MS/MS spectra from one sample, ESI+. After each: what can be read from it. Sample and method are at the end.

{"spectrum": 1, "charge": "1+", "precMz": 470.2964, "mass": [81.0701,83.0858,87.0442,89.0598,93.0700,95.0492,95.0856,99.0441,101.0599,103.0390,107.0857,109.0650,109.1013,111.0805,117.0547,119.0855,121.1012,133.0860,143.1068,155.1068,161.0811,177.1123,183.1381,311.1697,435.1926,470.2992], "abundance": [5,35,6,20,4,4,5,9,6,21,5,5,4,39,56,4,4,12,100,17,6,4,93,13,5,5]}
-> Likely formula C21H40O10 ([M+NH4]+, ion C21H44NO10+). Estimated probability 0.96. Retention 7.9 min.
Fragment ions: m/z 81.0701 C6H9+ | m/z 83.0858 C6H11+ | m/z 87.0442 C4H7O2+ | m/z 89.0598 C4H9O2+ | m/z 93.0700 C7H9+ | m/z 95.0492 C6H7O+ | m/z 95.0856 C7H11+ | m/z 99.0441 C5H7O2+ | m/z 101.0599 C5H9O2+ | m/z 103.0390 C4H7O3+ | m/z 107.0857 C8H11+ | m/z 109.0650 C7H9O+ | m/z 109.1013 C8H13+ | m/z 111.0805 C7H11O+ | m/z 117.0547 C5H9O3+ | m/z 119.0855 C9H11+ | m/z 121.1012 C9H13+ | m/z 133.0860 C6H13O3+ | m/z 143.1068 C8H15O2+ | m/z 155.1068 C9H15O2+ | m/z 161.0811 C7H13O4+ | m/z 177.1123 C8H17O4+ | m/z 183.1381 C11H19O2+ | m/z 311.1697 C13H27O8+ (loss of C8H17NO2) | m/z 470.2992 C21H44NO10+ precursor

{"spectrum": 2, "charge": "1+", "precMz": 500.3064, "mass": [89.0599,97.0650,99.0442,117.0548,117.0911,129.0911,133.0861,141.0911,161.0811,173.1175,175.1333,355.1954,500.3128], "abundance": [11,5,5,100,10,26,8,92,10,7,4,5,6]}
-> Likely formula C22H42O11 ([M+NH4]+, ion C22H46NO11+). Class: Carboxylic acids and derivatives. Estimated probability 0.97. Retention 7.7 min.
Fragment ions: m/z 89.0599 C4H9O2+ | m/z 97.0650 C6H9O+ | m/z 99.0442 C5H7O2+ | m/z 117.0548 C5H9O3+ | m/z 117.0911 C6H13O2+ | m/z 129.0911 C7H13O2+ | m/z 133.0861 C6H13O3+ | m/z 141.0911 C8H13O2+ | m/z 161.0811 C7H13O4+ | m/z 173.1175 C9H17O3+ | m/z 175.1333 C9H19O3+ | m/z 500.3128 C22H46NO11+ precursor

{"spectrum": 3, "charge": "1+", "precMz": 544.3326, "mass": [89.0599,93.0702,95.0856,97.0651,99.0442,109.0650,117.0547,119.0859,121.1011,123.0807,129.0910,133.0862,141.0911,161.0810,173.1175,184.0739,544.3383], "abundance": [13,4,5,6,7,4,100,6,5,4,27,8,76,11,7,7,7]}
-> Likely formula C24H46O12 ([M+NH4]+, ion C24H50NO12+). Class: Carboxylic acids and derivatives. Estimated probability 0.97. Retention 7.8 min.
Fragment ions: m/z 89.0599 C4H9O2+ | m/z 93.0702 C7H9+ | m/z 95.0856 C7H11+ | m/z 97.0651 C6H9O+ | m/z 99.0442 C5H7O2+ | m/z 109.0650 C7H9O+ | m/z 117.0547 C5H9O3+ | m/z 119.0859 C9H11+ | m/z 121.1011 C9H13+ | m/z 123.0807 C8H11O+ | m/z 129.0910 C7H13O2+ | m/z 133.0862 C6H13O3+ | m/z 141.0911 C8H13O2+ | m/z 161.0810 C7H13O4+ | m/z 173.1175 C9H17O3+ | m/z 544.3383 C24H50NO12+ precursor

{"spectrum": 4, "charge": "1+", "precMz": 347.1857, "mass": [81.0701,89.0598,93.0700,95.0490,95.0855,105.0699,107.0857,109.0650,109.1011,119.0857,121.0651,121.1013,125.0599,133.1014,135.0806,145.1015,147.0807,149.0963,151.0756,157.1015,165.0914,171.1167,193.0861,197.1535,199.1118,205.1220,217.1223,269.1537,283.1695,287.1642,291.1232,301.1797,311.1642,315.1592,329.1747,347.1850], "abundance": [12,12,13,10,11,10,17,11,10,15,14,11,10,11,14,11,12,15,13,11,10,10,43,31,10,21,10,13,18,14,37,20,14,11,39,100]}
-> Ion formula C20H27O5+; adduct and structure open. Estimated probability 1.00. Retention 7.9 min.
Fragment ions: m/z 81.0701 C6H9+ | m/z 93.0700 C7H9+ | m/z 95.0490 C6H7O+ | m/z 95.0855 C7H11+ | m/z 105.0699 C8H9+ | m/z 107.0857 C8H11+ | m/z 109.0650 C7H9O+ | m/z 109.1011 C8H13+ | m/z 119.0857 C9H11+ | m/z 121.0651 C8H9O+ | m/z 121.1013 C9H13+ | m/z 125.0599 C7H9O2+ | m/z 133.1014 C10H13+ | m/z 135.0806 C9H11O+ | m/z 145.1015 C11H13+ | m/z 147.0807 C10H11O+ | m/z 149.0963 C10H13O+ (loss of C10H14O4) | m/z 151.0756 C9H11O2+ (loss of C11H16O3) | m/z 157.1015 C12H13+ (loss of C8H14O5) | m/z 165.0914 C10H13O2+ (loss of C10H14O3) | m/z 171.1167 C13H15+ (loss of C7H12O5) | m/z 193.0861 C11H13O3+ (loss of C9H14O2) | m/z 197.1535 C12H21O2+ (loss of C8H6O3) | m/z 199.1118 C14H15O+ (loss of C6H12O4) | m/z 205.1220 C13H17O2+ (loss of C7H10O3) | m/z 217.1223 C14H17O2+ (loss of C6H10O3) | m/z 269.1537 C18H21O2+ (loss of C2H6O3) | m/z 283.1695 C19H23O2+ (loss of CH2O2 + H2O) | m/z 287.1642 C18H23O3+ (loss of C2H4O2) | m/z 291.1232 C16H19O5+ (loss of C4H8) | m/z 301.1797 C19H25O3+ (loss of CH2O2) | m/z 311.1642 C20H23O3+ (loss of 2 H2O) | m/z 315.1592 C19H23O4+ (loss of CH4O) | m/z 329.1747 C20H25O4+ (loss of H2O) | m/z 347.1850 C20H27O5+ precursor

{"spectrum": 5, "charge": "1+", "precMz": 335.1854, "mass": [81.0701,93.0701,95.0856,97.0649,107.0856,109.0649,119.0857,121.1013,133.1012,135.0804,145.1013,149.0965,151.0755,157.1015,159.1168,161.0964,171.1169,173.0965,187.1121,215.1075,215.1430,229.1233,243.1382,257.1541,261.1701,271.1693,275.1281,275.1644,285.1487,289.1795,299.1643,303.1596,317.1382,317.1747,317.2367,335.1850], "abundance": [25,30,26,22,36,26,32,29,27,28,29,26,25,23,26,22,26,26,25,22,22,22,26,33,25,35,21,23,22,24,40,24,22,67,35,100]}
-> Ion formula C19H27O5+; adduct and structure open. Estimated probability 1.00. Retention 7.7 min.
Fragment ions: m/z 81.0701 C6H9+ | m/z 93.0701 C7H9+ | m/z 95.0856 C7H11+ | m/z 97.0649 C6H9O+ | m/z 107.0856 C8H11+ | m/z 109.0649 C7H9O+ | m/z 119.0857 C9H11+ | m/z 121.1013 C9H13+ | m/z 133.1012 C10H13+ | m/z 135.0804 C9H11O+ | m/z 145.1013 C11H13+ (loss of C8H14O5) | m/z 149.0965 C10H13O+ (loss of C9H14O4) | m/z 151.0755 C9H11O2+ (loss of C10H16O3) | m/z 157.1015 C12H13+ (loss of C7H14O5) | m/z 159.1168 C12H15+ (loss of C7H12O5) | m/z 161.0964 C11H13O+ (loss of C8H14O4) | m/z 171.1169 C13H15+ (loss of C6H12O5) | m/z 173.0965 C12H13O+ (loss of C7H14O4) | m/z 187.1121 C13H15O+ (loss of C6H12O4) | m/z 215.1075 C14H15O2+ (loss of C5H12O3) | m/z 215.1430 C15H19O+ (loss of C4H8O4) | m/z 229.1233 C15H17O2+ (loss of C4H10O3) | m/z 243.1382 C16H19O2+ (loss of C3H8O3) | m/z 257.1541 C17H21O2+ (loss of C2H6O3) | m/z 271.1693 C18H23O2+ (loss of CH2O2 + H2O) | m/z 275.1281 C16H19O4+ (loss of C3H8O) | m/z 275.1644 C17H23O3+ (loss of C2H4O2) | m/z 285.1487 C18H21O3+ (loss of CH6O2) | m/z 289.1795 C18H25O3+ (loss of CH2O2) | m/z 299.1643 C19H23O3+ (loss of 2 H2O) | m/z 303.1596 C18H23O4+ (loss of CH4O) | m/z 317.1747 C19H25O4+ (loss of H2O) | m/z 335.1850 C19H27O5+ precursor

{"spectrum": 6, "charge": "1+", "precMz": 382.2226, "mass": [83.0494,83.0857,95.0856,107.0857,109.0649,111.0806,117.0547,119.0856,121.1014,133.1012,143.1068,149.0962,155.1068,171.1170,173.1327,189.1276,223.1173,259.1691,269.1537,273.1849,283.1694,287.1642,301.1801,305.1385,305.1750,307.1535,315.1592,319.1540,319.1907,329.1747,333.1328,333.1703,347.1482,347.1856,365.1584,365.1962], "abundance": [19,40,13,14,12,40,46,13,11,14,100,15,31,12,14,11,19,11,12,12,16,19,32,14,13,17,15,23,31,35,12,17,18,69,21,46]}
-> Likely formula C20H28O6 ([M+NH4]+, ion C20H32NO6+). Estimated probability 0.97. Retention 7.8 min.
Fragment ions: m/z 83.0494 C5H7O+ | m/z 83.0857 C6H11+ | m/z 95.0856 C7H11+ | m/z 107.0857 C8H11+ | m/z 109.0649 C7H9O+ | m/z 111.0806 C7H11O+ | m/z 117.0547 C5H9O3+ | m/z 119.0856 C9H11+ | m/z 121.1014 C9H13+ | m/z 133.1012 C10H13+ | m/z 143.1068 C8H15O2+ | m/z 149.0962 C10H13O+ | m/z 155.1068 C9H15O2+ | m/z 171.1170 C13H15+ | m/z 173.1327 C13H17+ | m/z 189.1276 C13H17O+ (loss of C7H15NO5) | m/z 223.1173 C9H19O6+ (loss of C11H13N) | m/z 259.1691 C17H23O2+ (loss of C3H9NO4) | m/z 269.1537 C18H21O2+ (loss of C2H11NO4) | m/z 273.1849 C18H25O2+ (loss of C2H7NO4) | m/z 283.1694 C19H23O2+ (loss of CH9NO4) | m/z 287.1642 C18H23O3+ (loss of C2H9NO3) | m/z 301.1801 C19H25O3+ (loss of CH7NO3) | m/z 305.1385 C17H21O5+ (loss of C3H11NO) | m/z 305.1750 C18H25O4+ (loss of C2H7NO2) | m/z 307.1535 C17H23O5+ (loss of C3H9NO) | m/z 315.1592 C19H23O4+ (loss of CH9NO2) | m/z 319.1540 C18H23O5+ (loss of C2H9NO) | m/z 319.1907 C19H27O4+ (loss of CH5NO2) | m/z 329.1747 C20H25O4+ (loss of 2 H2O + NH3) | m/z 333.1703 C19H25O5+ (loss of CH7NO) | m/z 347.1856 C20H27O5+ (loss of H2O + NH3) | m/z 365.1962 C20H29O6+ (loss of NH3)

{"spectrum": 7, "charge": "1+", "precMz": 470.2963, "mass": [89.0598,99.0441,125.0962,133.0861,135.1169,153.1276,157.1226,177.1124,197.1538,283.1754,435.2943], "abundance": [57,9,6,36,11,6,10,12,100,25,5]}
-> Likely formula C21H40O10 ([M+NH4]+, ion C21H44NO10+). Estimated probability 0.96. Retention 7.7 min.
Fragment ions: m/z 89.0598 C4H9O2+ | m/z 99.0441 C5H7O2+ | m/z 125.0962 C8H13O+ | m/z 133.0861 C6H13O3+ | m/z 135.1169 C10H15+ | m/z 153.1276 C10H17O+ | m/z 157.1226 C9H17O2+ | m/z 177.1124 C8H17O4+ | m/z 197.1538 C12H21O2+ | m/z 283.1754 C12H27O7+ (loss of C9H17NO3)

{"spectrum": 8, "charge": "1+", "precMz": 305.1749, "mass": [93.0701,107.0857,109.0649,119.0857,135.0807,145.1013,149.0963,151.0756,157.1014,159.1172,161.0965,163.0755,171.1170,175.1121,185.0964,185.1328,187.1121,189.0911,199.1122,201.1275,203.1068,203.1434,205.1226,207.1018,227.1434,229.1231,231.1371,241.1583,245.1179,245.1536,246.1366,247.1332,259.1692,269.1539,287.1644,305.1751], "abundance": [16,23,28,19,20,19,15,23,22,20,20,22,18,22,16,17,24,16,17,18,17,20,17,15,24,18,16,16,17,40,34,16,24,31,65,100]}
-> Ion formula C18H25O4+; adduct and structure open. Estimated probability 1.00. Retention 7.8 min.
Fragment ions: m/z 93.0701 C7H9+ | m/z 107.0857 C8H11+ (loss of C10H14O4) | m/z 109.0649 C7H9O+ (loss of C11H16O3) | m/z 119.0857 C9H11+ (loss of C9H14O4) | m/z 135.0807 C9H11O+ (loss of C9H14O3) | m/z 145.1013 C11H13+ (loss of C7H12O4) | m/z 149.0963 C10H13O+ (loss of C8H12O3) | m/z 151.0756 C9H11O2+ (loss of C9H14O2) | m/z 157.1014 C12H13+ (loss of C6H12O4) | m/z 159.1172 C12H15+ (loss of C6H10O4) | m/z 161.0965 C11H13O+ (loss of C7H12O3) | m/z 163.0755 C10H11O2+ (loss of C8H14O2) | m/z 171.1170 C13H15+ (loss of C5H10O4) | m/z 175.1121 C12H15O+ (loss of C6H10O3) | m/z 185.0964 C13H13O+ (loss of C5H12O3) | m/z 185.1328 C14H17+ (loss of C4H8O4) | m/z 187.1121 C13H15O+ (loss of C5H10O3) | m/z 189.0911 C12H13O2+ (loss of C6H12O2) | m/z 199.1122 C14H15O+ (loss of C4H10O3) | m/z 201.1275 C14H17O+ (loss of C4H8O3) | m/z 203.1068 C13H15O2+ (loss of C5H10O2) | m/z 203.1434 C14H19O+ (loss of C4H6O3) | m/z 205.1226 C13H17O2+ (loss of C5H8O2) | m/z 207.1018 C12H15O3+ (loss of C6H10O) | m/z 227.1434 C16H19O+ (loss of C2H6O3) | m/z 229.1231 C15H17O2+ (loss of C3H8O2) | m/z 241.1583 C17H21O+ (loss of CH2O2 + H2O) | m/z 245.1179 C15H17O3+ (loss of C3H8O) | m/z 245.1536 C16H21O2+ (loss of C2H4O2) | m/z 247.1332 C15H19O3+ (loss of C3H6O) | m/z 259.1692 C17H23O2+ (loss of CH2O2) | m/z 269.1539 C18H21O2+ (loss of 2 H2O) | m/z 287.1644 C18H23O3+ (loss of H2O) | m/z 305.1751 C18H25O4+ precursor

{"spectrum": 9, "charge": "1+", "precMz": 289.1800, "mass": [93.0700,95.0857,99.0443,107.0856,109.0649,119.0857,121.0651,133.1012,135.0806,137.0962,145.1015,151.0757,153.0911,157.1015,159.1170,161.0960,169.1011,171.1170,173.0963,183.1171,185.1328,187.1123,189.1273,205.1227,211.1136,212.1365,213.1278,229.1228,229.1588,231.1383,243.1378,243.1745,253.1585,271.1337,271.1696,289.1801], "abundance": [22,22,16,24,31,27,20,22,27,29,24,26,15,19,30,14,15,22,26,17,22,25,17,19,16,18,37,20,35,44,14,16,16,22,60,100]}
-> Ion formula C18H25O3+; adduct and structure open. Estimated probability 1.00. Retention 7.9 min.
Fragment ions: m/z 93.0700 C7H9+ (loss of C11H16O3) | m/z 95.0857 C7H11+ (loss of C11H14O3) | m/z 99.0443 C5H7O2+ (loss of C13H18O) | m/z 107.0856 C8H11+ (loss of C10H14O3) | m/z 109.0649 C7H9O+ (loss of C11H16O2) | m/z 119.0857 C9H11+ (loss of C9H14O3) | m/z 121.0651 C8H9O+ (loss of C10H16O2) | m/z 133.1012 C10H13+ (loss of C8H12O3) | m/z 135.0806 C9H11O+ (loss of C9H14O2) | m/z 137.0962 C9H13O+ (loss of C9H12O2) | m/z 145.1015 C11H13+ (loss of C7H12O3) | m/z 151.0757 C9H11O2+ (loss of C9H14O) | m/z 153.0911 C9H13O2+ (loss of C9H12O) | m/z 157.1015 C12H13+ (loss of C6H12O3) | m/z 159.1170 C12H15+ (loss of C6H10O3) | m/z 161.0960 C11H13O+ (loss of C7H12O2) | m/z 169.1011 C13H13+ (loss of C5H12O3) | m/z 171.1170 C13H15+ (loss of C5H10O3) | m/z 173.0963 C12H13O+ (loss of C6H12O2) | m/z 183.1171 C14H15+ (loss of C4H10O3) | m/z 185.1328 C14H17+ (loss of C4H8O3) | m/z 187.1123 C13H15O+ (loss of C5H10O2) | m/z 189.1273 C13H17O+ (loss of C5H8O2) | m/z 205.1227 C13H17O2+ (loss of C5H8O) | m/z 213.1278 C15H17O+ (loss of C3H8O2) | m/z 229.1228 C15H17O2+ (loss of C3H8O) | m/z 229.1588 C16H21O+ (loss of C2H4O2) | m/z 231.1383 C15H19O2+ (loss of C3H6O) | m/z 243.1378 C16H19O2+ (loss of C2H6O) | m/z 243.1745 C17H23O+ (loss of CH2O2) | m/z 253.1585 C18H21O+ (loss of 2 H2O) | m/z 271.1696 C18H23O2+ (loss of H2O) | m/z 289.1801 C18H25O3+ precursor

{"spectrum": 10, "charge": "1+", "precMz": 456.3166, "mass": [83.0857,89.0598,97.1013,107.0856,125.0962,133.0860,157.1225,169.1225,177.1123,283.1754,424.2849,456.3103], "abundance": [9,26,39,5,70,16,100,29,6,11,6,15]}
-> Likely formula C21H42O9 ([M+NH4]+, ion C21H46NO9+). Estimated probability 0.99. Retention 7.7 min.
Fragment ions: m/z 83.0857 C6H11+ | m/z 89.0598 C4H9O2+ | m/z 97.1013 C7H13+ | m/z 107.0856 C8H11+ | m/z 125.0962 C8H13O+ | m/z 133.0860 C6H13O3+ | m/z 157.1225 C9H17O2+ | m/z 169.1225 C10H17O2+ | m/z 177.1123 C8H17O4+ | m/z 283.1754 C12H27O7+ (loss of C9H19NO2)

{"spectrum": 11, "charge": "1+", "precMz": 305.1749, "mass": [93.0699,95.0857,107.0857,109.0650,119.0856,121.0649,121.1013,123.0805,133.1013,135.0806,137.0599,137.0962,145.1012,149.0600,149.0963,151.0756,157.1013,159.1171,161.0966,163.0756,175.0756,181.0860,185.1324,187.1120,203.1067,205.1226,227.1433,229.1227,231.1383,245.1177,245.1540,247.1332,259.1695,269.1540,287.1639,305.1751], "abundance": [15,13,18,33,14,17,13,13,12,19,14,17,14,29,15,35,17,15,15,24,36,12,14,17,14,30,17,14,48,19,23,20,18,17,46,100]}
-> Ion formula C18H25O4+; adduct and structure open. Estimated probability 1.00. Retention 7.9 min.
Fragment ions: m/z 93.0699 C7H9+ | m/z 95.0857 C7H11+ | m/z 107.0857 C8H11+ (loss of C10H14O4) | m/z 109.0650 C7H9O+ (loss of C11H16O3) | m/z 119.0856 C9H11+ (loss of C9H14O4) | m/z 121.0649 C8H9O+ (loss of C10H16O3) | m/z 121.1013 C9H13+ (loss of C9H12O4) | m/z 123.0805 C8H11O+ (loss of C10H14O3) | m/z 133.1013 C10H13+ (loss of C8H12O4) | m/z 135.0806 C9H11O+ (loss of C9H14O3) | m/z 137.0599 C8H9O2+ (loss of C10H16O2) | m/z 137.0962 C9H13O+ (loss of C9H12O3) | m/z 145.1012 C11H13+ (loss of C7H12O4) | m/z 149.0600 C9H9O2+ (loss of C9H16O2) | m/z 149.0963 C10H13O+ (loss of C8H12O3) | m/z 151.0756 C9H11O2+ (loss of C9H14O2) | m/z 157.1013 C12H13+ (loss of C6H12O4) | m/z 159.1171 C12H15+ (loss of C6H10O4) | m/z 161.0966 C11H13O+ (loss of C7H12O3) | m/z 163.0756 C10H11O2+ (loss of C8H14O2) | m/z 175.0756 C11H11O2+ (loss of C7H14O2) | m/z 181.0860 C10H13O3+ (loss of C8H12O) | m/z 185.1324 C14H17+ (loss of C4H8O4) | m/z 187.1120 C13H15O+ (loss of C5H10O3) | m/z 203.1067 C13H15O2+ (loss of C5H10O2) | m/z 205.1226 C13H17O2+ (loss of C5H8O2) | m/z 227.1433 C16H19O+ (loss of C2H6O3) | m/z 229.1227 C15H17O2+ (loss of C3H8O2) | m/z 231.1383 C15H19O2+ (loss of C3H6O2) | m/z 245.1177 C15H17O3+ (loss of C3H8O) | m/z 245.1540 C16H21O2+ (loss of C2H4O2) | m/z 247.1332 C15H19O3+ (loss of C3H6O) | m/z 259.1695 C17H23O2+ (loss of CH2O2) | m/z 269.1540 C18H21O2+ (loss of 2 H2O) | m/z 287.1639 C18H23O3+ (loss of H2O) | m/z 305.1751 C18H25O4+ precursor

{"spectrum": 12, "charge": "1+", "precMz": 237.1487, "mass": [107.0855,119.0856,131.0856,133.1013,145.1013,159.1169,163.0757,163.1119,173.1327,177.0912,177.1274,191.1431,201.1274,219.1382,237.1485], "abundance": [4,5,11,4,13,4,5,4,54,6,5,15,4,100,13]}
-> Likely formula C14H20O3 ([M+H]+, ion C14H21O3+). Estimated probability 0.97. Retention 7.7 min.
Fragment ions: m/z 107.0855 C8H11+ (loss of C6H10O3) | m/z 119.0856 C9H11+ (loss of C5H10O3) | m/z 131.0856 C10H11+ (loss of C4H10O3) | m/z 133.1013 C10H13+ (loss of C4H8O3) | m/z 145.1013 C11H13+ (loss of C3H8O3) | m/z 159.1169 C12H15+ (loss of C2H6O3) | m/z 163.0757 C10H11O2+ (loss of C4H10O) | m/z 163.1119 C11H15O+ (loss of C3H6O2) | m/z 173.1327 C13H17+ (loss of CH2O2 + H2O) | m/z 177.0912 C11H13O2+ (loss of C3H8O) | m/z 177.1274 C12H17O+ (loss of C2H4O2) | m/z 191.1431 C13H19O+ (loss of CH2O2) | m/z 201.1274 C14H17O+ (loss of 2 H2O) | m/z 219.1382 C14H19O2+ (loss of H2O) | m/z 237.1485 C14H21O3+ precursor

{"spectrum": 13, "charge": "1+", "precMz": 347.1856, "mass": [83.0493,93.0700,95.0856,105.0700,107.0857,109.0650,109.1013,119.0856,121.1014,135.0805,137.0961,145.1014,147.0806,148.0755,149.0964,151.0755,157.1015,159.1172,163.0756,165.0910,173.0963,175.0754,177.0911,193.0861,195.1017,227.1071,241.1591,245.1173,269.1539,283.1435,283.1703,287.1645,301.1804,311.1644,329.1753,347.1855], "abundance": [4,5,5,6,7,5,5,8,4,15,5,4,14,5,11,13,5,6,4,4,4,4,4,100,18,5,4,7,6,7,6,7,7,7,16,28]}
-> Ion formula C20H27O5+; adduct and structure open. Estimated probability 1.00. Retention 7.7 min.
Fragment ions: m/z 83.0493 C5H7O+ | m/z 93.0700 C7H9+ | m/z 95.0856 C7H11+ | m/z 105.0700 C8H9+ | m/z 107.0857 C8H11+ | m/z 109.0650 C7H9O+ | m/z 109.1013 C8H13+ | m/z 119.0856 C9H11+ | m/z 121.1014 C9H13+ | m/z 135.0805 C9H11O+ | m/z 137.0961 C9H13O+ | m/z 145.1014 C11H13+ | m/z 147.0806 C10H11O+ | m/z 149.0964 C10H13O+ (loss of C10H14O4) | m/z 151.0755 C9H11O2+ (loss of C11H16O3) | m/z 157.1015 C12H13+ (loss of C8H14O5) | m/z 159.1172 C12H15+ (loss of C8H12O5) | m/z 163.0756 C10H11O2+ (loss of C10H16O3) | m/z 165.0910 C10H13O2+ (loss of C10H14O3) | m/z 173.0963 C12H13O+ (loss of C8H14O4) | m/z 175.0754 C11H11O2+ (loss of C9H16O3) | m/z 177.0911 C11H13O2+ (loss of C9H14O3) | m/z 193.0861 C11H13O3+ (loss of C9H14O2) | m/z 195.1017 C11H15O3+ (loss of C9H12O2) | m/z 227.1071 C15H15O2+ (loss of C5H12O3) | m/z 241.1591 C17H21O+ (loss of C3H6O4) | m/z 245.1173 C15H17O3+ (loss of C5H10O2) | m/z 269.1539 C18H21O2+ (loss of C2H6O3) | m/z 283.1703 C19H23O2+ (loss of CH2O2 + H2O) | m/z 287.1645 C18H23O3+ (loss of C2H4O2) | m/z 301.1804 C19H25O3+ (loss of CH2O2) | m/z 311.1644 C20H23O3+ (loss of 2 H2O) | m/z 329.1753 C20H25O4+ (loss of H2O) | m/z 347.1855 C20H27O5+ precursor

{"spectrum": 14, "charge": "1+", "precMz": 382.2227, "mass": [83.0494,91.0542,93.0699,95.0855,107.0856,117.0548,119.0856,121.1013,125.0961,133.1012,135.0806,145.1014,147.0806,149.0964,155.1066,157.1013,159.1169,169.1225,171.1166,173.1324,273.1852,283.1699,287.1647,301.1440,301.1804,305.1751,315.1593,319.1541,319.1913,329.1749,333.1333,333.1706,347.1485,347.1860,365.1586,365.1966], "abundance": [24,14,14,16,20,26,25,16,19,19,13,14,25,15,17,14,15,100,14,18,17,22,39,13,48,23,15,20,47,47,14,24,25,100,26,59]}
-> Likely formula C20H28O6 ([M+NH4]+, ion C20H32NO6+). Estimated probability 0.96. Retention 7.9 min.
Fragment ions: m/z 83.0494 C5H7O+ | m/z 91.0542 C7H7+ | m/z 93.0699 C7H9+ | m/z 95.0855 C7H11+ | m/z 107.0856 C8H11+ | m/z 117.0548 C5H9O3+ | m/z 119.0856 C9H11+ | m/z 121.1013 C9H13+ | m/z 125.0961 C8H13O+ | m/z 133.1012 C10H13+ | m/z 135.0806 C9H11O+ | m/z 145.1014 C11H13+ | m/z 147.0806 C10H11O+ | m/z 149.0964 C10H13O+ | m/z 155.1066 C9H15O2+ | m/z 157.1013 C12H13+ | m/z 159.1169 C12H15+ | m/z 169.1225 C10H17O2+ | m/z 171.1166 C13H15+ | m/z 173.1324 C13H17+ | m/z 273.1852 C18H25O2+ (loss of C2H7NO4) | m/z 283.1699 C19H23O2+ (loss of CH9NO4) | m/z 287.1647 C18H23O3+ (loss of C2H9NO3) | m/z 301.1440 C18H21O4+ (loss of C2H11NO2) | m/z 301.1804 C19H25O3+ (loss of CH7NO3) | m/z 305.1751 C18H25O4+ (loss of C2H7NO2) | m/z 315.1593 C19H23O4+ (loss of CH9NO2) | m/z 319.1541 C18H23O5+ (loss of C2H9NO) | m/z 319.1913 C19H27O4+ (loss of CH5NO2) | m/z 329.1749 C20H25O4+ (loss of 2 H2O + NH3) | m/z 333.1706 C19H25O5+ (loss of CH7NO) | m/z 347.1860 C20H27O5+ (loss of H2O + NH3) | m/z 365.1966 C20H29O6+ (loss of NH3)

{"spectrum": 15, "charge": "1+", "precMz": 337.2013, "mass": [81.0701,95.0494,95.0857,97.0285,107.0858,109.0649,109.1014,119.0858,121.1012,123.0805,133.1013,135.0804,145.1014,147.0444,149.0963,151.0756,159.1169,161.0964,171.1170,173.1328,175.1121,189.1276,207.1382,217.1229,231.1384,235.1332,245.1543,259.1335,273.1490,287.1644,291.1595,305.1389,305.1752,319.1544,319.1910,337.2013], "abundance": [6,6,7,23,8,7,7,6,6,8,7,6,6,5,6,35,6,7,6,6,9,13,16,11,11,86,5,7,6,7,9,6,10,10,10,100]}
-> Ion formula C19H29O5+; adduct and structure open. Estimated probability 1.00. Retention 7.8 min.
Fragment ions: m/z 81.0701 C6H9+ | m/z 95.0494 C6H7O+ | m/z 95.0857 C7H11+ | m/z 97.0285 C5H5O2+ | m/z 107.0858 C8H11+ | m/z 109.0649 C7H9O+ | m/z 109.1014 C8H13+ | m/z 119.0858 C9H11+ | m/z 121.1012 C9H13+ | m/z 123.0805 C8H11O+ | m/z 133.1013 C10H13+ | m/z 135.0804 C9H11O+ | m/z 145.1014 C11H13+ (loss of C8H16O5) | m/z 147.0444 C9H7O2+ (loss of C10H22O3) | m/z 149.0963 C10H13O+ (loss of C9H16O4) | m/z 151.0756 C9H11O2+ (loss of C10H18O3) | m/z 159.1169 C12H15+ (loss of C7H14O5) | m/z 161.0964 C11H13O+ (loss of C8H16O4) | m/z 171.1170 C13H15+ (loss of C6H14O5) | m/z 173.1328 C13H17+ (loss of C6H12O5) | m/z 175.1121 C12H15O+ (loss of C7H14O4) | m/z 189.1276 C13H17O+ (loss of C6H12O4) | m/z 207.1382 C13H19O2+ (loss of C6H10O3) | m/z 217.1229 C14H17O2+ (loss of C5H12O3) | m/z 231.1384 C15H19O2+ (loss of C4H10O3) | m/z 235.1332 C14H19O3+ (loss of C5H10O2) | m/z 245.1543 C16H21O2+ (loss of C3H8O3) | m/z 259.1335 C16H19O3+ (loss of C3H10O2) | m/z 273.1490 C17H21O3+ (loss of C2H8O2) | m/z 287.1644 C18H23O3+ (loss of CH6O2) | m/z 291.1595 C17H23O4+ (loss of C2H6O) | m/z 305.1752 C18H25O4+ (loss of CH4O) | m/z 319.1910 C19H27O4+ (loss of H2O) | m/z 337.2013 C19H29O5+ precursor

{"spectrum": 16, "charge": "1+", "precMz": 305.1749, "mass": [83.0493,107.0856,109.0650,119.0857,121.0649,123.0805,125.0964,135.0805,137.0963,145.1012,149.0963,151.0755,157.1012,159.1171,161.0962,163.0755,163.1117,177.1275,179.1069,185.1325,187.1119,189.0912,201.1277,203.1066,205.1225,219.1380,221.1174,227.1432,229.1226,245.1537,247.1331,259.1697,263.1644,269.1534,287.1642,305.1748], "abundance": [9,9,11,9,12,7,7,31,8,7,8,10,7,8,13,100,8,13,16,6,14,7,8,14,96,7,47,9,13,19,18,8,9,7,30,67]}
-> Ion formula C18H25O4+; adduct and structure open. Estimated probability 1.00. Retention 7.7 min.
Fragment ions: m/z 83.0493 C5H7O+ | m/z 107.0856 C8H11+ (loss of C10H14O4) | m/z 109.0650 C7H9O+ (loss of C11H16O3) | m/z 119.0857 C9H11+ (loss of C9H14O4) | m/z 121.0649 C8H9O+ (loss of C10H16O3) | m/z 123.0805 C8H11O+ (loss of C10H14O3) | m/z 125.0964 C8H13O+ (loss of C10H12O3) | m/z 135.0805 C9H11O+ (loss of C9H14O3) | m/z 137.0963 C9H13O+ (loss of C9H12O3) | m/z 145.1012 C11H13+ (loss of C7H12O4) | m/z 149.0963 C10H13O+ (loss of C8H12O3) | m/z 151.0755 C9H11O2+ (loss of C9H14O2) | m/z 157.1012 C12H13+ (loss of C6H12O4) | m/z 159.1171 C12H15+ (loss of C6H10O4) | m/z 161.0962 C11H13O+ (loss of C7H12O3) | m/z 163.0755 C10H11O2+ (loss of C8H14O2) | m/z 163.1117 C11H15O+ (loss of C7H10O3) | m/z 177.1275 C12H17O+ (loss of C6H8O3) | m/z 179.1069 C11H15O2+ (loss of C7H10O2) | m/z 185.1325 C14H17+ (loss of C4H8O4) | m/z 187.1119 C13H15O+ (loss of C5H10O3) | m/z 189.0912 C12H13O2+ (loss of C6H12O2) | m/z 201.1277 C14H17O+ (loss of C4H8O3) | m/z 203.1066 C13H15O2+ (loss of C5H10O2) | m/z 205.1225 C13H17O2+ (loss of C5H8O2) | m/z 219.1380 C14H19O2+ (loss of C4H6O2) | m/z 221.1174 C13H17O3+ (loss of C5H8O) | m/z 227.1432 C16H19O+ (loss of C2H6O3) | m/z 229.1226 C15H17O2+ (loss of C3H8O2) | m/z 245.1537 C16H21O2+ (loss of C2H4O2) | m/z 247.1331 C15H19O3+ (loss of C3H6O) | m/z 259.1697 C17H23O2+ (loss of CH2O2) | m/z 263.1644 C16H23O3+ (loss of C2H2O) | m/z 269.1534 C18H21O2+ (loss of 2 H2O) | m/z 287.1642 C18H23O3+ (loss of H2O) | m/z 305.1748 C18H25O4+ precursor

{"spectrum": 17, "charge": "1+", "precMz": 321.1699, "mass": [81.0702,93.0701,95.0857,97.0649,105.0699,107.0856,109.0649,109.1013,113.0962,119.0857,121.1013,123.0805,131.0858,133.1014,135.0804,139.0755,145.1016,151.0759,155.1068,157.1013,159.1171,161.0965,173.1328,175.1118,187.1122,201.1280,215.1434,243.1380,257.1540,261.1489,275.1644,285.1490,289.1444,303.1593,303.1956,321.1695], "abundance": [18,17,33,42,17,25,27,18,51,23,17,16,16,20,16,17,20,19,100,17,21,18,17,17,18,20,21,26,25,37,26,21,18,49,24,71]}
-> Ion formula C18H25O5+; adduct and structure open. Estimated probability 0.99. Retention 7.9 min.
Fragment ions: m/z 81.0702 C6H9+ | m/z 93.0701 C7H9+ | m/z 95.0857 C7H11+ | m/z 97.0649 C6H9O+ | m/z 105.0699 C8H9+ | m/z 107.0856 C8H11+ | m/z 109.0649 C7H9O+ | m/z 109.1013 C8H13+ | m/z 113.0962 C7H13O+ | m/z 119.0857 C9H11+ | m/z 121.1013 C9H13+ | m/z 123.0805 C8H11O+ (loss of C10H14O4) | m/z 131.0858 C10H11+ (loss of C8H14O5) | m/z 133.1014 C10H13+ (loss of C8H12O5) | m/z 135.0804 C9H11O+ (loss of C9H14O4) | m/z 139.0755 C8H11O2+ (loss of C10H14O3) | m/z 145.1016 C11H13+ (loss of C7H12O5) | m/z 151.0759 C9H11O2+ (loss of C9H14O3) | m/z 155.1068 C9H15O2+ (loss of C9H10O3) | m/z 157.1013 C12H13+ (loss of C6H12O5) | m/z 159.1171 C12H15+ (loss of C6H10O5) | m/z 161.0965 C11H13O+ (loss of C7H12O4) | m/z 173.1328 C13H17+ (loss of C5H8O5) | m/z 175.1118 C12H15O+ (loss of C6H10O4) | m/z 187.1122 C13H15O+ (loss of C5H10O4) | m/z 201.1280 C14H17O+ (loss of C4H8O4) | m/z 215.1434 C15H19O+ (loss of C3H6O4) | m/z 243.1380 C16H19O2+ (loss of C2H6O3) | m/z 257.1540 C17H21O2+ (loss of CH2O2 + H2O) | m/z 261.1489 C16H21O3+ (loss of C2H4O2) | m/z 275.1644 C17H23O3+ (loss of CH2O2) | m/z 285.1490 C18H21O3+ (loss of 2 H2O) | m/z 289.1444 C17H21O4+ (loss of CH4O) | m/z 303.1593 C18H23O4+ (loss of H2O) | m/z 321.1695 C18H25O5+ precursor

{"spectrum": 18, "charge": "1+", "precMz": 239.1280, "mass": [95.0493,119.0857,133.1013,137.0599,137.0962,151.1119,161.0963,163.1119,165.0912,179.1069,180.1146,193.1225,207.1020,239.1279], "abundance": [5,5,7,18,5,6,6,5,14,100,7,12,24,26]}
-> Likely formula C13H18O4 ([M+H]+, ion C13H19O4+). Estimated probability 0.96. Retention 7.8 min.
Fragment ions: m/z 95.0493 C6H7O+ (loss of C7H12O3) | m/z 119.0857 C9H11+ (loss of C4H8O4) | m/z 133.1013 C10H13+ (loss of C3H6O4) | m/z 137.0599 C8H9O2+ (loss of C5H10O2) | m/z 137.0962 C9H13O+ (loss of C4H6O3) | m/z 151.1119 C10H15O+ (loss of C3H4O3) | m/z 161.0963 C11H13O+ (loss of C2H6O3) | m/z 163.1119 C11H15O+ (loss of C2H4O3) | m/z 165.0912 C10H13O2+ (loss of C3H6O2) | m/z 179.1069 C11H15O2+ (loss of C2H4O2) | m/z 193.1225 C12H17O2+ (loss of CH2O2) | m/z 207.1020 C12H15O3+ (loss of CH4O) | m/z 239.1279 C13H19O4+ precursor

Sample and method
Source given for the study: Ocean Environmental Samples
Mass spectrometer: Q Exactive
This injection: method: Q Exactive
Title: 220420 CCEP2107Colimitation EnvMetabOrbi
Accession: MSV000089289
